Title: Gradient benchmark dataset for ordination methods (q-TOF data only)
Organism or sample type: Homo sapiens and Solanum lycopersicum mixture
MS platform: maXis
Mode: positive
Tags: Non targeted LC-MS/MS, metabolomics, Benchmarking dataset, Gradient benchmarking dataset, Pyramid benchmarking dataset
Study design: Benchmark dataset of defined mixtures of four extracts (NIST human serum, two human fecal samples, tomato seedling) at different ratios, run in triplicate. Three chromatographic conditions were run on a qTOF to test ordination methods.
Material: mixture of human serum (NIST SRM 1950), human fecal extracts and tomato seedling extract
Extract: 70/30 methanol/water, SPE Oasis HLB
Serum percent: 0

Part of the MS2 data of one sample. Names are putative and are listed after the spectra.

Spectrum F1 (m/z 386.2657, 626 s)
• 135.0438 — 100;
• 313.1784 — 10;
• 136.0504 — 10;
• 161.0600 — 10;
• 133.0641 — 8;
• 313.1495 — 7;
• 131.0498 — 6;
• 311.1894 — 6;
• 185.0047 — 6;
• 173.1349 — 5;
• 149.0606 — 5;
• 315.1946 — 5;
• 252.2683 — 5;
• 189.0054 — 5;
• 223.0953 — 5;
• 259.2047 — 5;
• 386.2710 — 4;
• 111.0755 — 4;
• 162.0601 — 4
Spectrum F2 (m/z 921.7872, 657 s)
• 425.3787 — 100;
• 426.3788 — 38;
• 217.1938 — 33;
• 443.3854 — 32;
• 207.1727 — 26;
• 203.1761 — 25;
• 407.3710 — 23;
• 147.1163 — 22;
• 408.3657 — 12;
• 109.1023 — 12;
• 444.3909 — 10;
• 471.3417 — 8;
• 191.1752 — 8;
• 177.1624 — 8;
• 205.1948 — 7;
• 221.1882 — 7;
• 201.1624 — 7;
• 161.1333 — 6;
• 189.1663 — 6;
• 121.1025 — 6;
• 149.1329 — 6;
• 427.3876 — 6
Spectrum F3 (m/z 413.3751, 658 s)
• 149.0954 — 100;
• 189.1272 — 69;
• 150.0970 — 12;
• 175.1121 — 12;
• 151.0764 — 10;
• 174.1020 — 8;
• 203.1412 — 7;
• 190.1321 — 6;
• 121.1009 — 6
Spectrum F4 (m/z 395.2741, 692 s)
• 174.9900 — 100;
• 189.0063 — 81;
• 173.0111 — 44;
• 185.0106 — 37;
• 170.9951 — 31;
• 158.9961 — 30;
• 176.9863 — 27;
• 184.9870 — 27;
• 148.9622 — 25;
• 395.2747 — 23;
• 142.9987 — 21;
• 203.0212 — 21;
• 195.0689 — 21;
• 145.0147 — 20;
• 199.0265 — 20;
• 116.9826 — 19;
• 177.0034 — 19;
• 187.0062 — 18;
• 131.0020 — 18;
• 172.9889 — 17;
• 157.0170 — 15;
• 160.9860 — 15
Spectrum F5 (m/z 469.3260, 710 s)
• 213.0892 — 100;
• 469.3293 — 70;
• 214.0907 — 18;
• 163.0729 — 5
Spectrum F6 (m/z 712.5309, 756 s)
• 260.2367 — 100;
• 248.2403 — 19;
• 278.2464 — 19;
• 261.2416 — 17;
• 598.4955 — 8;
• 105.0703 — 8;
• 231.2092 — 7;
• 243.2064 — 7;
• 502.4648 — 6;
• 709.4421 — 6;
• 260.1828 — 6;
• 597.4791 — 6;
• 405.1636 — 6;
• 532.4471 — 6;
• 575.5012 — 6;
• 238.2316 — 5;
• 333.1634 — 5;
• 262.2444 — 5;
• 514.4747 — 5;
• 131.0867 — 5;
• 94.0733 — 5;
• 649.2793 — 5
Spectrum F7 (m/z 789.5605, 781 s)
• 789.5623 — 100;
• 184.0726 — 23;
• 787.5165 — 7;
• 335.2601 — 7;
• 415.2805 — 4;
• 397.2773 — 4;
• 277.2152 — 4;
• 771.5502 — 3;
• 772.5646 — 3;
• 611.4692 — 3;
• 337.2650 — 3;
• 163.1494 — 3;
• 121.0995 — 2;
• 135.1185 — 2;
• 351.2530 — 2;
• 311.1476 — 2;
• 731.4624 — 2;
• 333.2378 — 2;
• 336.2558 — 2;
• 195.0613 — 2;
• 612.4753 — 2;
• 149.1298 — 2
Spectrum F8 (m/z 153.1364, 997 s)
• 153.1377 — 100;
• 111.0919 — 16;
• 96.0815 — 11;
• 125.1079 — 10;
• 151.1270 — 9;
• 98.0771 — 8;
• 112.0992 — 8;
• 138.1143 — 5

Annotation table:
F1 (386.2657): The ion is C24H36NO3+. Likely class: Benzodioxoles. Estimated probability 0.99.
Peak formulas, by exact mass: 386.2710 precursor | 315.1946 C20H27O3+ (loss of C4H9N) | 313.1784 C20H25O3+ (loss of C4H11N) | 259.2047 C18H27O+ (loss of C6H9NO2) | 161.0600 C10H9O2+ | 135.0438 C8H7O2+ | 133.0641 C9H9O+ | 131.0498 C9H7O+
F2 (921.7872): [2M+H]+ of C30H52O3. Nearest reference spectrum Protopanaxadiol, OC1CC2C3(C)CCC(O)C(C)(C)C3CCC2(C)C2(C)CCC(C(C)(O)CCC=C(C)C)C12; the fit is partial, so an isomer is as likely. Class: Prenol lipids.
Peak formulas, by exact mass: 443.3854 C30H51O2+ | 425.3787 C30H49O+ | 217.1938 C16H25+ | 205.1948 C15H25+ | 149.1329 C11H17+ | 147.1163 C11H15+
F3 (413.3751): The ion is C29H49O+. This ion alone may not settle the call. Estimated probability 0.92.
Peak formulas, by exact mass: 189.1272 C13H17O+ | 175.1121 C12H15O+ | 149.0954 C10H13O+ | 121.1009 C9H13+
F4 (395.2741): Unknown.
F5 (469.3260): The ion is C28H46NaO4+. This ion alone may not settle the call.
Peak formulas, by exact mass: 469.3293 precursor | 213.0892 C12H14NaO2+ | 163.0729 C8H12NaO2+
F6 (712.5309): The ion is C40H74NO9+.
Peak formulas, by exact mass: 575.5012 C37H67O4+ (loss of C3H7NO5) | 278.2464 C18H32NO+ | 260.2367 C18H30N+ | 231.2092 C17H27+ | 105.0703 C8H9+
F7 (789.5605): No annotation.
F8 (153.1364): The ion is C9H17N2+.
Peak formulas, by exact mass: 153.1377 precursor | 125.1079 C7H13N2+ (loss of C2H4) | 111.0919 C6H11N2+ (loss of C3H6) | 96.0815 C6H10N+ (loss of C3H7N)
